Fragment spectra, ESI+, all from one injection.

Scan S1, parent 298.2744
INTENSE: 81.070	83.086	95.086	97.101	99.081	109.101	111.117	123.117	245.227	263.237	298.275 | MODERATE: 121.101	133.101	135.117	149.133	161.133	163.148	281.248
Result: Composition C18H36NO2+; not identified further. RT 10.3 min.
Fragment ions: 81.070 = C6H9+; 83.086 = C6H11+; 95.086 = C7H11+; 97.101 = C7H13+; 99.081 = C6H11O+; 109.101 = C8H13+; 111.117 = C8H15+; 121.101 = C9H13+; 123.117 = C9H15+; 133.101 = C10H13+; 135.117 = C10H15+; 149.133 = C11H17+; 161.133 = C12H17+; 163.148 = C12H19+; 245.227 = C18H29+; 263.237 = C18H31O+; 281.248 = C18H33O2+; 298.275 = C18H36NO2+ precursor

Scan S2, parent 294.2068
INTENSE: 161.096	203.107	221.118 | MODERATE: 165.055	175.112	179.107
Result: Composition C17H28NO3+; not identified further. RT 10.3 min.
Fragment ions: 161.096 = C11H13O+; 165.055 = C9H9O3+; 175.112 = C12H15O+; 179.107 = C11H15O2+; 221.118 = C13H17O3+

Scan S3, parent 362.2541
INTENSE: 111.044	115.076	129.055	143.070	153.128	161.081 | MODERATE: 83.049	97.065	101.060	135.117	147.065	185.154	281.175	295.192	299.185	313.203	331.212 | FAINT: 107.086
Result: Likely formula C18H32O6 ([M+NH4]+, ion C18H36NO6+). Likely class: Fatty Acyls. RT 10.3 min.
Fragment ions: 83.049 = C5H7O+; 97.065 = C6H9O+; 101.060 = C5H9O2+; 107.086 = C8H11+; 111.044 = C6H7O2+; 115.076 = C6H11O2+; 129.055 = C6H9O3+; 135.117 = C10H15+; 143.070 = C7H11O3+; 147.065 = C6H11O4+; 153.128 = C10H17O+; 161.081 = C7H13O4+; 185.154 = C11H21O2+; 281.175 = C16H25O4+; 299.185 = C16H27O5+; 331.212 = C17H31O6+

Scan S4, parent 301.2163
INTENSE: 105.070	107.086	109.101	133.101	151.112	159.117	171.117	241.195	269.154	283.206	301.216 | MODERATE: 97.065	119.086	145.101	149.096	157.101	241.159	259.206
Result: Composition C20H29O2+; not identified further. RT 10.3 min.
Fragment ions: 97.065 = C6H9O+; 105.070 = C8H9+; 107.086 = C8H11+; 109.101 = C8H13+; 119.086 = C9H11+; 133.101 = C10H13+; 145.101 = C11H13+; 149.096 = C10H13O+; 151.112 = C10H15O+; 157.101 = C12H13+; 159.117 = C12H15+; 171.117 = C13H15+; 241.159 = C17H21O+; 241.195 = C18H25+; 259.206 = C18H27O+; 283.206 = C20H27O+; 301.216 = C20H29O2+ precursor

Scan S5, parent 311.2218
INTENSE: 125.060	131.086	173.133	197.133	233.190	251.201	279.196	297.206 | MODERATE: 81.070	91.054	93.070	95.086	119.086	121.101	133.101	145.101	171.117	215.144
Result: Composition C18H31O4+; not identified further. RT 10.4 min.
Fragment ions: 81.070 = C6H9+; 91.054 = C7H7+; 93.070 = C7H9+; 95.086 = C7H11+; 119.086 = C9H11+; 121.101 = C9H13+; 125.060 = C7H9O2+; 131.086 = C10H11+; 133.101 = C10H13+; 145.101 = C11H13+; 171.117 = C13H15+; 197.133 = C15H17+; 215.144 = C15H19O+; 233.190 = C16H25O+; 251.201 = C16H27O2+; 279.196 = C17H27O3+; 297.206 = C17H29O4+

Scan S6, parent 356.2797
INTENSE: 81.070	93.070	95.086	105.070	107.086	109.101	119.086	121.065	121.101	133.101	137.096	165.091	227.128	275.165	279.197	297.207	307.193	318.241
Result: Likely formula C20H34O4 ([M+NH4]+, ion C20H38NO4+). RT 10.4 min.
Fragment ions: 81.070 = C6H9+; 93.070 = C7H9+; 95.086 = C7H11+; 105.070 = C8H9+; 107.086 = C8H11+; 109.101 = C8H13+; 119.086 = C9H11+; 121.065 = C8H9O+; 121.101 = C9H13+; 133.101 = C10H13+; 137.096 = C9H13O+; 165.091 = C10H13O2+; 227.128 = C12H19O4+; 297.207 = C17H29O4+

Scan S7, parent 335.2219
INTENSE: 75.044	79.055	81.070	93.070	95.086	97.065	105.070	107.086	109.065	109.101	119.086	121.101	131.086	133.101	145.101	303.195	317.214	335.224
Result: Unknown. RT 10.4 min.

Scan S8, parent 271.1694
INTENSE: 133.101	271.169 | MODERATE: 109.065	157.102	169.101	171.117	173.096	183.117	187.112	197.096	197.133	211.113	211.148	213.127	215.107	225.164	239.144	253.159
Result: Composition C18H23O2+; not identified further. RT 10.4 min.
Fragment ions: 109.065 = C7H9O+; 133.101 = C10H13+; 157.102 = C12H13+; 169.101 = C13H13+; 171.117 = C13H15+; 173.096 = C12H13O+; 183.117 = C14H15+; 187.112 = C13H15O+; 197.096 = C14H13O+; 197.133 = C15H17+; 211.113 = C15H15O+; 211.148 = C16H19+; 213.127 = C15H17O+; 215.107 = C14H15O2+; 225.164 = C17H21+; 239.144 = C17H19O+; 253.159 = C18H21O+; 271.169 = C18H23O2+ precursor

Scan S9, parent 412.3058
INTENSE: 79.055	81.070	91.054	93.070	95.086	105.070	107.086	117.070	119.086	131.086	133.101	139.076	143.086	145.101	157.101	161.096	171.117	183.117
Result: Composition C23H42NO5+; not identified further. RT 10.4 min.
Fragment ions: 79.055 = C6H7+; 81.070 = C6H9+; 91.054 = C7H7+; 93.070 = C7H9+; 95.086 = C7H11+; 105.070 = C8H9+; 107.086 = C8H11+; 117.070 = C9H9+; 119.086 = C9H11+; 131.086 = C10H11+; 133.101 = C10H13+; 139.076 = C8H11O2+; 143.086 = C11H11+; 145.101 = C11H13+; 157.101 = C12H13+; 161.096 = C11H13O+; 171.117 = C13H15+; 183.117 = C14H15+

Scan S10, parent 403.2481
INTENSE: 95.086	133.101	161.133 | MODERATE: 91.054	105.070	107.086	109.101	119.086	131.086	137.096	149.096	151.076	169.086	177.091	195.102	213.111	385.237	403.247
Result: Composition C24H35O5+; not identified further. RT 10.4 min.
Fragment ions: 91.054 = C7H7+; 95.086 = C7H11+; 105.070 = C8H9+; 107.086 = C8H11+; 109.101 = C8H13+; 119.086 = C9H11+; 131.086 = C10H11+; 133.101 = C10H13+; 137.096 = C9H13O+; 149.096 = C10H13O+; 151.076 = C9H11O2+; 161.133 = C12H17+; 169.086 = C9H13O3+; 177.091 = C11H13O2+; 195.102 = C11H15O3+; 213.111 = C11H17O4+; 385.237 = C24H33O4+; 403.247 = C24H35O5+ precursor

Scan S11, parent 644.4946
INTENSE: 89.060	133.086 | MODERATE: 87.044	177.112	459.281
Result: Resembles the [M+NH4]+ spectrum of Polidocanol (CCCCCCCCCCCCOCCOCCOCCOCCOCCOCCOCCOCCOCCO, m/z 600.4681); the precursor differs by +C2H4O. (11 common, 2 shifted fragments) Likely C32H66O11, observed as [M+NH4]+. The link is tentative. RT 10.4 min.
Fragment ions: 87.044 = C4H7O2+; 89.060 = C4H9O2+; 133.086 = C6H13O3+; 177.112 = C8H17O4+; 459.281 = C20H43O11+

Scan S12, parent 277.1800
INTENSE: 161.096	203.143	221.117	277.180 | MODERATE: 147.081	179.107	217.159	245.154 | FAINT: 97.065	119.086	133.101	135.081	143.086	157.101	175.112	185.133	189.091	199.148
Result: Composition C17H25O3+; not identified further. RT 10.4 min.
Fragment ions: 97.065 = C6H9O+; 119.086 = C9H11+; 133.101 = C10H13+; 135.081 = C9H11O+; 143.086 = C11H11+; 147.081 = C10H11O+; 157.101 = C12H13+; 161.096 = C11H13O+; 175.112 = C12H15O+; 179.107 = C11H15O2+; 185.133 = C14H17+; 189.091 = C12H13O2+; 199.148 = C15H19+; 203.143 = C14H19O+; 217.159 = C15H21O+; 221.117 = C13H17O3+; 245.154 = C16H21O2+; 277.180 = C17H25O3+ precursor

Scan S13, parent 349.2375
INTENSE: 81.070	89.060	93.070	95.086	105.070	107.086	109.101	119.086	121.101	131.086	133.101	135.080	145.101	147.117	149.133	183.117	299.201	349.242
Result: Not annotated. RT 10.4 min.

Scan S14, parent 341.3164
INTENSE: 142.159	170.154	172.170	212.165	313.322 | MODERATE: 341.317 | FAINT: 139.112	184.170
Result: Likely formula C20H40N2O2 ([M+H]+, ion C20H41N2O2+). RT 10.5 min.
Fragment ions: 139.112 = C9H15O+; 142.159 = C9H20N+; 170.154 = C10H20NO+; 172.170 = C10H22NO+; 184.170 = C11H22NO+; 212.165 = C12H22NO2+; 313.322 = C19H41N2O+; 341.317 = C20H41N2O2+ precursor

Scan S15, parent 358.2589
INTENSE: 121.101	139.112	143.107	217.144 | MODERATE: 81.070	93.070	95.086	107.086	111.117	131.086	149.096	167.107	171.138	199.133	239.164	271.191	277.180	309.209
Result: Composition C19H36NO5+; not identified further. RT 10.5 min.
Fragment ions: 81.070 = C6H9+; 93.070 = C7H9+; 95.086 = C7H11+; 107.086 = C8H11+; 111.117 = C8H15+; 121.101 = C9H13+; 131.086 = C10H11+; 139.112 = C9H15O+; 143.107 = C8H15O2+; 149.096 = C10H13O+; 167.107 = C10H15O2+; 171.138 = C10H19O2+; 199.133 = C11H19O3+; 217.144 = C11H21O4+; 239.164 = C14H23O3+; 271.191 = C15H27O4+; 277.180 = C17H25O3+

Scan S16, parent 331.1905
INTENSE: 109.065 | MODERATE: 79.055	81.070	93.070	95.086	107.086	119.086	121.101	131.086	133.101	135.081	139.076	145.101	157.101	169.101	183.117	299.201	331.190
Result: Composition C20H27O4+; not identified further. RT 10.5 min.
Fragment ions: 79.055 = C6H7+; 81.070 = C6H9+; 93.070 = C7H9+; 95.086 = C7H11+; 107.086 = C8H11+; 109.065 = C7H9O+; 119.086 = C9H11+; 121.101 = C9H13+; 131.086 = C10H11+; 133.101 = C10H13+; 135.081 = C9H11O+; 139.076 = C8H11O2+; 145.101 = C11H13+; 157.101 = C12H13+; 169.101 = C13H13+; 183.117 = C14H15+; 331.190 = C20H27O4+ precursor

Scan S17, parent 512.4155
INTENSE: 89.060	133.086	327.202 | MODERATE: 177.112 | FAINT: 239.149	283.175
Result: Likely formula C26H54O8 ([M+NH4]+, ion C26H58NO8+). Likely class: Organooxygen compounds. RT 10.5 min.
Fragment ions: 89.060 = C4H9O2+; 133.086 = C6H13O3+; 177.112 = C8H17O4+; 239.149 = C10H23O6+; 283.175 = C12H27O7+; 327.202 = C14H31O8+
Possible structures for C26H54O8 [M+NH4]+ (probability): Dodecylheptaglycol, CCCCCCCCCCCCOCCOCCOCCOCCOCCOCCOCCO, p=30%; CCCCCCCCCCC(C)OCCOCCOCCOCCOCCOCCOCCO (in silico), p=5%; other, p=65%

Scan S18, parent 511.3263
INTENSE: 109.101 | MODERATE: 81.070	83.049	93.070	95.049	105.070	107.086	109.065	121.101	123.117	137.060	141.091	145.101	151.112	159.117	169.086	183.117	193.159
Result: Likely formula C28H46O8 ([M+H]+, ion C28H47O8+). RT 10.5 min.
Fragment ions: 81.070 = C6H9+; 83.049 = C5H7O+; 93.070 = C7H9+; 95.049 = C6H7O+; 105.070 = C8H9+; 107.086 = C8H11+; 109.065 = C7H9O+; 109.101 = C8H13+; 121.101 = C9H13+; 123.117 = C9H15+; 137.060 = C8H9O2+; 141.091 = C8H13O2+; 145.101 = C11H13+; 151.112 = C10H15O+; 159.117 = C12H15+; 169.086 = C9H13O3+; 183.117 = C14H15+; 193.159 = C13H21O+

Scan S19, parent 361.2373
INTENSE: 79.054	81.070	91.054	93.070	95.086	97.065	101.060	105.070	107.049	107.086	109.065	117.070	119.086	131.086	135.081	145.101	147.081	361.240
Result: Likely formula C22H32O4 ([M+H]+, ion C22H33O4+). RT 10.5 min.
Fragment ions: 79.054 = C6H7+; 81.070 = C6H9+; 91.054 = C7H7+; 93.070 = C7H9+; 95.086 = C7H11+; 97.065 = C6H9O+; 101.060 = C5H9O2+; 105.070 = C8H9+; 107.049 = C7H7O+; 107.086 = C8H11+; 109.065 = C7H9O+; 117.070 = C9H9+; 119.086 = C9H11+; 131.086 = C10H11+; 135.081 = C9H11O+; 145.101 = C11H13+; 147.081 = C10H11O+; 361.240 = C22H33O4+ precursor

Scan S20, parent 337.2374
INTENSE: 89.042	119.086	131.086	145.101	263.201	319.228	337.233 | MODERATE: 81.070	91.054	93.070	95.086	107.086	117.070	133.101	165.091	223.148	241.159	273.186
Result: Composition C20H33O4+; not identified further. RT 10.6 min.
Fragment ions: 81.070 = C6H9+; 91.054 = C7H7+; 93.070 = C7H9+; 95.086 = C7H11+; 107.086 = C8H11+; 117.070 = C9H9+; 119.086 = C9H11+; 131.086 = C10H11+; 133.101 = C10H13+; 145.101 = C11H13+; 165.091 = C10H13O2+; 223.148 = C17H19+; 241.159 = C17H21O+; 263.201 = C17H27O2+; 273.186 = C18H25O2+; 319.228 = C20H31O3+

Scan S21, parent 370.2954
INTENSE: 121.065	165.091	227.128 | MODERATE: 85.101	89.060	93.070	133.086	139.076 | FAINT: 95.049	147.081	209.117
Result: Likely formula C21H36O4 ([M+NH4]+, ion C21H40NO4+). RT 10.6 min.
Fragment ions: 85.101 = C6H13+; 93.070 = C7H9+; 95.049 = C6H7O+; 121.065 = C8H9O+; 139.076 = C8H11O2+; 147.081 = C10H11O+; 165.091 = C10H13O2+; 227.128 = C12H19O4+
Possible structures for C21H36O4 [M+NH4]+ (probability): CCCCCCC(C)(C)c1ccc(OCCOCCOCCO)cc1, p=29%; other, p=71%

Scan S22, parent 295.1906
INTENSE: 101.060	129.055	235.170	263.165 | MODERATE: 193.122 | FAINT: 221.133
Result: Likely formula C17H26O4 ([M+H]+, ion C17H27O4+). RT 10.6 min.
Fragment ions: 101.060 = C5H9O2+; 129.055 = C6H9O3+; 193.122 = C12H17O2+; 235.170 = C15H23O2+; 263.165 = C16H23O3+

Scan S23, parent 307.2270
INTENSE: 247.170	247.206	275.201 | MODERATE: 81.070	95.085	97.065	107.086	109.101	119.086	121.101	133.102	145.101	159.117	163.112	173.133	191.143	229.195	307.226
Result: Likely formula C19H30O3 ([M+H]+, ion C19H31O3+). RT 10.6 min.
Fragment ions: 81.070 = C6H9+; 95.085 = C7H11+; 97.065 = C6H9O+; 107.086 = C8H11+; 109.101 = C8H13+; 119.086 = C9H11+; 121.101 = C9H13+; 133.102 = C10H13+; 145.101 = C11H13+; 159.117 = C12H15+; 163.112 = C11H15O+; 173.133 = C13H17+; 191.143 = C13H19O+; 229.195 = C17H25+; 247.170 = C16H23O2+; 247.206 = C17H27O+; 275.201 = C18H27O2+; 307.226 = C19H31O3+ precursor

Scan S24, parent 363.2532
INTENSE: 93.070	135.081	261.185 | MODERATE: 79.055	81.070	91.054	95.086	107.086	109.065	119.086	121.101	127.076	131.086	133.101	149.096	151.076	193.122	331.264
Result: Likely formula C22H34O4 ([M+H]+, ion C22H35O4+). RT 10.6 min.
Fragment ions: 79.055 = C6H7+; 81.070 = C6H9+; 91.054 = C7H7+; 93.070 = C7H9+; 95.086 = C7H11+; 107.086 = C8H11+; 109.065 = C7H9O+; 119.086 = C9H11+; 121.101 = C9H13+; 127.076 = C7H11O2+; 131.086 = C10H11+; 133.101 = C10H13+; 135.081 = C9H11O+; 149.096 = C10H13O+; 151.076 = C9H11O2+; 193.122 = C12H17O2+; 261.185 = C17H25O2+

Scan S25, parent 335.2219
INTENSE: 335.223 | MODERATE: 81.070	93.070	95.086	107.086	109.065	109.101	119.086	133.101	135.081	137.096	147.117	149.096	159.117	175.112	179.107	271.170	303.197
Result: Composition C20H31O4+; not identified further. RT 10.6 min.
Fragment ions: 81.070 = C6H9+; 93.070 = C7H9+; 95.086 = C7H11+; 107.086 = C8H11+; 109.065 = C7H9O+; 109.101 = C8H13+; 119.086 = C9H11+; 133.101 = C10H13+; 135.081 = C9H11O+; 137.096 = C9H13O+; 147.117 = C11H15+; 149.096 = C10H13O+; 159.117 = C12H15+; 175.112 = C12H15O+; 179.107 = C11H15O2+; 271.170 = C18H23O2+; 303.197 = C19H27O3+; 335.223 = C20H31O4+ precursor

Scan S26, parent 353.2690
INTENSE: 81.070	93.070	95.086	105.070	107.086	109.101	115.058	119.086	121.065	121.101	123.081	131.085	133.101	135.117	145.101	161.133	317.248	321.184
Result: Likely formula C21H36O4 ([M+H]+, ion C21H37O4+). RT 10.6 min.
Fragment ions: 81.070 = C6H9+; 93.070 = C7H9+; 95.086 = C7H11+; 105.070 = C8H9+; 107.086 = C8H11+; 109.101 = C8H13+; 119.086 = C9H11+; 121.065 = C8H9O+; 121.101 = C9H13+; 123.081 = C8H11O+; 131.085 = C10H11+; 133.101 = C10H13+; 135.117 = C10H15+; 145.101 = C11H13+; 161.133 = C12H17+; 317.248 = C21H33O2+

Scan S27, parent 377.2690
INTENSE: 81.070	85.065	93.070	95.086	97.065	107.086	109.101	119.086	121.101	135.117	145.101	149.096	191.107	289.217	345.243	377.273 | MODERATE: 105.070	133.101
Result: Composition C23H37O4+; not identified further. RT 10.7 min.
Fragment ions: 81.070 = C6H9+; 85.065 = C5H9O+; 93.070 = C7H9+; 95.086 = C7H11+; 97.065 = C6H9O+; 105.070 = C8H9+; 107.086 = C8H11+; 109.101 = C8H13+; 119.086 = C9H11+; 121.101 = C9H13+; 133.101 = C10H13+; 135.117 = C10H15+; 145.101 = C11H13+; 149.096 = C10H13O+; 191.107 = C12H15O2+; 289.217 = C19H29O2+; 345.243 = C22H33O3+; 377.273 = C23H37O4+ precursor

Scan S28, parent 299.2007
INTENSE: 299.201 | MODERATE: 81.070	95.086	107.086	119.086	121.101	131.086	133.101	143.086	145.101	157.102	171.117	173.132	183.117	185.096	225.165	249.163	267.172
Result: Composition C20H27O2+; not identified further. RT 10.7 min.
Fragment ions: 81.070 = C6H9+; 95.086 = C7H11+; 107.086 = C8H11+; 119.086 = C9H11+; 121.101 = C9H13+; 131.086 = C10H11+; 133.101 = C10H13+; 143.086 = C11H11+; 145.101 = C11H13+; 157.102 = C12H13+; 171.117 = C13H15+; 173.132 = C13H17+; 183.117 = C14H15+; 185.096 = C13H13O+; 225.165 = C17H21+; 249.163 = C19H21+; 299.201 = C20H27O2+ precursor

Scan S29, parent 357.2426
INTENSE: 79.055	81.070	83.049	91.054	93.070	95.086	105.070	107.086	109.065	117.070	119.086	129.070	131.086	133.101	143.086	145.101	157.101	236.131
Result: Composition C23H33O3+; not identified further. RT 10.7 min.
Fragment ions: 79.055 = C6H7+; 81.070 = C6H9+; 83.049 = C5H7O+; 91.054 = C7H7+; 93.070 = C7H9+; 95.086 = C7H11+; 105.070 = C8H9+; 107.086 = C8H11+; 109.065 = C7H9O+; 117.070 = C9H9+; 119.086 = C9H11+; 129.070 = C10H9+; 131.086 = C10H11+; 133.101 = C10H13+; 143.086 = C11H11+; 145.101 = C11H13+; 157.101 = C12H13+

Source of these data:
Source given for the study: Ocean Environmental Samples
Acquired on: Q Exactive
Run details: method: Q Exactive
Title: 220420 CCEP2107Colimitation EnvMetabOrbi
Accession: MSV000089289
